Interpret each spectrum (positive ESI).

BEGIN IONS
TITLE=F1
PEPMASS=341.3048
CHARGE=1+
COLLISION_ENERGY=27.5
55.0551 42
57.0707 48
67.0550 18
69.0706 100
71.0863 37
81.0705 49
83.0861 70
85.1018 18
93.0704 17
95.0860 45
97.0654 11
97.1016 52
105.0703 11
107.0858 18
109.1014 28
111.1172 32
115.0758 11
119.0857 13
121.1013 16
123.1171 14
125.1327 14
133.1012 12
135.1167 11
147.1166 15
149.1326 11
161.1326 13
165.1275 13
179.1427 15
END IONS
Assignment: Assigned ions: 97.1016 C7H13+, 83.0861 C6H11+, 81.0705 C6H9+, 69.0706 C5H9+. Ion formula C21H41O3+; adduct and structure open. Confidence 1.00.

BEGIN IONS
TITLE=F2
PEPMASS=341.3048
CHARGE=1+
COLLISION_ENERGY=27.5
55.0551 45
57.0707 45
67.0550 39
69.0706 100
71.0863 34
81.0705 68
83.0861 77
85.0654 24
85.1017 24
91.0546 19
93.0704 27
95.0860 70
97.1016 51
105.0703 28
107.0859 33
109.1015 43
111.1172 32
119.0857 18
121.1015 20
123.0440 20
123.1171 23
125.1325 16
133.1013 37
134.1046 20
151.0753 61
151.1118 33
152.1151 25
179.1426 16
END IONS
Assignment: Ion formula C21H41O3+; adduct and structure open. Confidence 1.00.

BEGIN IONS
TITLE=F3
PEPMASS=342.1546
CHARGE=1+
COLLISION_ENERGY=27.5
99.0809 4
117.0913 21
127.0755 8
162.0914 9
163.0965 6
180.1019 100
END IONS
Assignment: Ion formula C16H24NO7+; adduct and structure open. Confidence 1.00.

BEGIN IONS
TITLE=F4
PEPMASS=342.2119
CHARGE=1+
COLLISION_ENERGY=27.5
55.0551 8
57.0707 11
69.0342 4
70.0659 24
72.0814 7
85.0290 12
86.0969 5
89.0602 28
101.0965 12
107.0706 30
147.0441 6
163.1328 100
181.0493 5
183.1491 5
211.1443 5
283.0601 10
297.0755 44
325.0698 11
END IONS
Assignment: Ion formula C14H32NO8+; adduct and structure open. Likely class: Organooxygen compounds. Confidence 1.00.

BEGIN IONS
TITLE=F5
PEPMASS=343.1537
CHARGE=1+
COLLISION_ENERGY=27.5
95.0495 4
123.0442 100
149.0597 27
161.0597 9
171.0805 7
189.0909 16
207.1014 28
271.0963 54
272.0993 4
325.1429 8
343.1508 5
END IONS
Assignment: C20H23O5+; most likely C20H22O5 as [M+H]+. No structure assigned. Likely class: Isoflavonoids. Confidence 0.92.

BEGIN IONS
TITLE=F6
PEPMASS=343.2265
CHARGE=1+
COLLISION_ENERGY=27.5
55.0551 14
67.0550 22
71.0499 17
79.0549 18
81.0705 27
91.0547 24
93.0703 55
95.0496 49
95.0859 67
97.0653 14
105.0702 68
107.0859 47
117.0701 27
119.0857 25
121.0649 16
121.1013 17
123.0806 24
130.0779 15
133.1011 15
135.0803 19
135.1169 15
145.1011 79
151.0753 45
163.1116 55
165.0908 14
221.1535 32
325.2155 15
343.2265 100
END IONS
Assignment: Assigned ions: 163.1116 C11H15O+, 145.1011 C11H13+, 105.0702 C8H9+, 95.0859 C7H11+, 95.0496 C6H7O+, 93.0703 C7H9+. Ion formula C22H31O3+; adduct and structure open. Confidence 1.00.

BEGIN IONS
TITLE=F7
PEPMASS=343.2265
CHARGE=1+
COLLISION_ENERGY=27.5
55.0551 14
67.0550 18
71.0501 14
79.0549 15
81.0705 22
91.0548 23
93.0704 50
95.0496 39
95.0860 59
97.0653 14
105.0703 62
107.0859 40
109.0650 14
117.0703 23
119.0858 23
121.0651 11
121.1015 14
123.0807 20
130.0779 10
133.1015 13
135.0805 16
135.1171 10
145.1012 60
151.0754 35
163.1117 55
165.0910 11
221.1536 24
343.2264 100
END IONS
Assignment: Fragments: 163.1117 C11H15O+, 145.1012 C11H13+, 105.0703 C8H9+, 95.0860 C7H11+. Ion formula C22H31O3+; adduct and structure open. Confidence 1.00.

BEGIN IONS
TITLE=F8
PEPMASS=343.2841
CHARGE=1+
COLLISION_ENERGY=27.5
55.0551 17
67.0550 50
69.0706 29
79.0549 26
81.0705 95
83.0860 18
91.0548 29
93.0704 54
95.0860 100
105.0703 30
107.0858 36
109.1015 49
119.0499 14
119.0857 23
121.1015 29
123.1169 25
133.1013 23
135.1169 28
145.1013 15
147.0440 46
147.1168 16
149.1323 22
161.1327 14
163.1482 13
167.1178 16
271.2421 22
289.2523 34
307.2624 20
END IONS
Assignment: Level 3: related to FA 20:2, with +H2O2 (+34.0055 Da). (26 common, 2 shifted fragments) Formula C20H38O4, [M+H]+. Treat the relationship as a lead only. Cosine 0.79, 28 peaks.

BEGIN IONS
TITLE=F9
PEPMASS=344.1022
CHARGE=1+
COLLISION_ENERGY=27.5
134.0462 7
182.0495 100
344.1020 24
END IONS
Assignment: Fragments: 182.0495 C6H8N5S+, 134.0462 C5H4N5+. C12H18N5O5S+; most likely C12H17N5O5S as [M+H]+. No structure assigned. Likely class: Purine nucleosides. Confidence 0.94.
Chance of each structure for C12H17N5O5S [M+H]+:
  CSc1nc(N)c2ncn(C3OC(CO)C(O)C(O)C3O)c2n1 (in silico), p=0.09
  CSc1nc(N)c2ncn(C3OC(C(O)CO)C(O)C3O)c2n1 (in silico), p=0.07
  CSc1nc(N)nc2c1ncn2C1OC(CO)C(O)C(O)C1O (in silico), p=0.04
  something else, p=0.80

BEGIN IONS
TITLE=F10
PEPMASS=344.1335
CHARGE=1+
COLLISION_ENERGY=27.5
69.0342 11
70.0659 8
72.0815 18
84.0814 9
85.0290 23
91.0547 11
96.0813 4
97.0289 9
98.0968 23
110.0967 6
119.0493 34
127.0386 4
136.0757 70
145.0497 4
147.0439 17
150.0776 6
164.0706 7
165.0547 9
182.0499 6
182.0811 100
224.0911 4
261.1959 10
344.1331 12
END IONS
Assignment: Fragments: 182.0811 C9H12NO3+, 136.0757 C8H10NO+, 119.0493 C8H7O+, 85.0290 C4H5O2+. Ion formula C15H22NO8+; adduct and structure open. Likely class: Carboxylic acids and derivatives. Confidence 1.00.

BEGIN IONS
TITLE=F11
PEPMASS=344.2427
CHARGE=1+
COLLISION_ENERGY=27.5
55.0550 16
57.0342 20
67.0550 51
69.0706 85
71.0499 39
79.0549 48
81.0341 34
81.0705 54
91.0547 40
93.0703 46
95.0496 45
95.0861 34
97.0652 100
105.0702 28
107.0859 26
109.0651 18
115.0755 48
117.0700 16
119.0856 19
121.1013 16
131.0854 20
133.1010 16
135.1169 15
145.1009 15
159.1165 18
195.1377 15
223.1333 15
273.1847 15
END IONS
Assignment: C18H34NO5+; most likely C18H30O5 as [M+NH4]+. No structure assigned. Confidence 0.98.

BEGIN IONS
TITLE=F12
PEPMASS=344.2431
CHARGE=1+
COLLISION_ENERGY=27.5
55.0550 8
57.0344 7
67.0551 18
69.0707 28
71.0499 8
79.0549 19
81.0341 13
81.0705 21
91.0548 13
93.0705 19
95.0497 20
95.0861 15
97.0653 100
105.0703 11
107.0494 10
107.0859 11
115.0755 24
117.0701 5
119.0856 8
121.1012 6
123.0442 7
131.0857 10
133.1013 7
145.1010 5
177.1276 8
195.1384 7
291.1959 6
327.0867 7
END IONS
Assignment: C18H34NO5+; most likely C18H30O5 as [M+NH4]+. No structure assigned. Confidence 0.97.

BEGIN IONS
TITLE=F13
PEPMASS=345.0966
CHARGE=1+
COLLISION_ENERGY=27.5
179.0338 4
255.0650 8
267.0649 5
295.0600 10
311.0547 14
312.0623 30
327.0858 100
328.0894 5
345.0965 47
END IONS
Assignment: C18H17O7+; most likely C18H16O7 as [M+H]+. No structure assigned. Likely class: Isoflavonoids. Confidence 1.00.

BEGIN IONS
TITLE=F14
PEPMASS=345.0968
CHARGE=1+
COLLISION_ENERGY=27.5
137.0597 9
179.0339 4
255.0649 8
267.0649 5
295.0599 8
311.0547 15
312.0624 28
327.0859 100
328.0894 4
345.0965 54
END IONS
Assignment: C18H17O7+; most likely C18H16O7 as [M+H]+. No structure assigned. Likely class: Isoflavonoids. Confidence 1.00.

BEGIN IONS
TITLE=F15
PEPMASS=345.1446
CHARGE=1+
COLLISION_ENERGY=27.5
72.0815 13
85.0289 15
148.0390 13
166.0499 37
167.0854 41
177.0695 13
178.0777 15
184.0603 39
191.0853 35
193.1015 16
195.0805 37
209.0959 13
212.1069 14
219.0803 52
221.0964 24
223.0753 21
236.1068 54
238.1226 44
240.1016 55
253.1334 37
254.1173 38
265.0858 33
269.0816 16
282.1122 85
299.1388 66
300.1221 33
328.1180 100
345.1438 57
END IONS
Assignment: Fragment formulas: 328.1180 C18H18NO5+, 299.1388 C17H19N2O3+, 282.1122 C17H16NO3+, 240.1016 C15H14NO2+. C18H21N2O5+; most likely C18H20N2O5 as [M+H]+. No structure assigned. Likely class: Carboxylic acids and derivatives. Confidence 0.97.
Chance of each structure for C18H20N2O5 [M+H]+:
  NC(Cc1cccc(-c2cc(CC(N)C(=O)O)ccc2O)c1)C(=O)O (in silico), p=0.09
  NC(Cc1ccccc1-c1cc(O)ccc1CC(N)C(=O)O)C(=O)O, p=0.04
  NC(Cc1ccc(-c2cc(CC(N)C(=O)O)ccc2O)cc1)C(=O)O (in silico), p=0.03
  something else, p=0.84

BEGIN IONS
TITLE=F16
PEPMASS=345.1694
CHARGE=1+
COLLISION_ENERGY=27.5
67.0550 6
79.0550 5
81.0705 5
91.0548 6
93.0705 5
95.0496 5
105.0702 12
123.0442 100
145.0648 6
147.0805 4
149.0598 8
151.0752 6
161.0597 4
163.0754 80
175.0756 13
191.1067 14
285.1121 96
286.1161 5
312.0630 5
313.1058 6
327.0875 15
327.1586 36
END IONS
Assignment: Fragment formulas: 327.1586 C20H23O4+, 285.1121 C17H17O4+, 163.0754 C10H11O2+, 123.0442 C7H7O2+. Ion formula C20H25O5+; adduct and structure open. Confidence 0.99.

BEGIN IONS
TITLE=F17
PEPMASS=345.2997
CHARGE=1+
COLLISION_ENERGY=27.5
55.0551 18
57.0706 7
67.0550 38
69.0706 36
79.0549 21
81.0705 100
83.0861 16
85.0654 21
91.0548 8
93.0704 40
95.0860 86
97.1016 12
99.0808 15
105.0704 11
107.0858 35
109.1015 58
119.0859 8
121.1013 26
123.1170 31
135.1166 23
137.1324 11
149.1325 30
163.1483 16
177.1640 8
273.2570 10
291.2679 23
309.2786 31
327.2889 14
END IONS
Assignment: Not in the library, but it fragments like FA 18:1;O2 offset by +30.0470 = +C2H6. (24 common, 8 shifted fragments) Likely C20H40O4, observed as [M+H]+. The formula is firmer than the structure.

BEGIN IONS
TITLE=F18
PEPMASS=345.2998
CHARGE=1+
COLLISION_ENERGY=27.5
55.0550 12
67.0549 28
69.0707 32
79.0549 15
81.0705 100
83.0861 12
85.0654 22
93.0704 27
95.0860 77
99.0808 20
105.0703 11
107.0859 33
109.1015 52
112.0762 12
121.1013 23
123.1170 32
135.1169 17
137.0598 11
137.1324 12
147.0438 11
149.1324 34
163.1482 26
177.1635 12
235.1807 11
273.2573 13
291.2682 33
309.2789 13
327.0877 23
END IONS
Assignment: Assigned ions: 291.2682 C20H35O+, 149.1324 C11H17+, 109.1015 C8H13+, 107.0859 C8H11+, 95.0860 C7H11+, 81.0705 C6H9+. Ion formula C20H41O4+; adduct and structure open. Confidence 0.92.

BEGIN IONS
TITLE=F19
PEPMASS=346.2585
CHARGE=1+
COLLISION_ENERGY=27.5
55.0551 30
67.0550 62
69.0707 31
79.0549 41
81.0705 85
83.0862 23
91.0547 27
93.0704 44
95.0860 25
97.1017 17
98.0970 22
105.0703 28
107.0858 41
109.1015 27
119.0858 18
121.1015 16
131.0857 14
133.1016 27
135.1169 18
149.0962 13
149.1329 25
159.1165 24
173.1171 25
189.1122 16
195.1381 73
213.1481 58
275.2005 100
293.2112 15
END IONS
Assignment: Fragments: 275.2005 C18H27O2+, 81.0705 C6H9+. Ion formula C18H36NO5+; adduct and structure open. Likely class: Fatty Acyls. Confidence 1.00.

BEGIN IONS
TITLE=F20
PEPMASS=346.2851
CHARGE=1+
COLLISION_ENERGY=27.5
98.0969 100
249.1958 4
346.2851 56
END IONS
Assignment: Fragments: 249.1958 C15H25N2O+, 98.0969 C6H12N+. C21H36N3O+; most likely C21H35N3O as [M+H]+. No structure assigned. Confidence 0.82.
Chance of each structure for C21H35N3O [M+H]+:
  [O-][N+]12CCCCC1C13CC(CC4CCCN(C2)C41)C1CCCCN1C3 (in silico), p=0.06
  [O-][N+]12CCCC3CC4CC(CN5CCCCC45)(C4CCCCN4C1)C32 (in silico), p=0.05
  OC1CCCN2CC34CC(CC5CCCN(CN6CCCCC63)C54)C12 (in silico), p=0.04
  OC1C2CC3CCCN4CN5CCCCC5C1(CN1CCCCC21)C34 (in silico), p=0.03
  OC1C2CC3(CN4CCCCC24)C2CCCCN2CN2CCCC1C23 (in silico), p=0.03
  something else, p=0.79

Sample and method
Study organism: Ormosia hosiei
Instrument: Q Exactive
Study: Reference metabolome of Ormosia hosiei, several tissues, redundant spectra removed
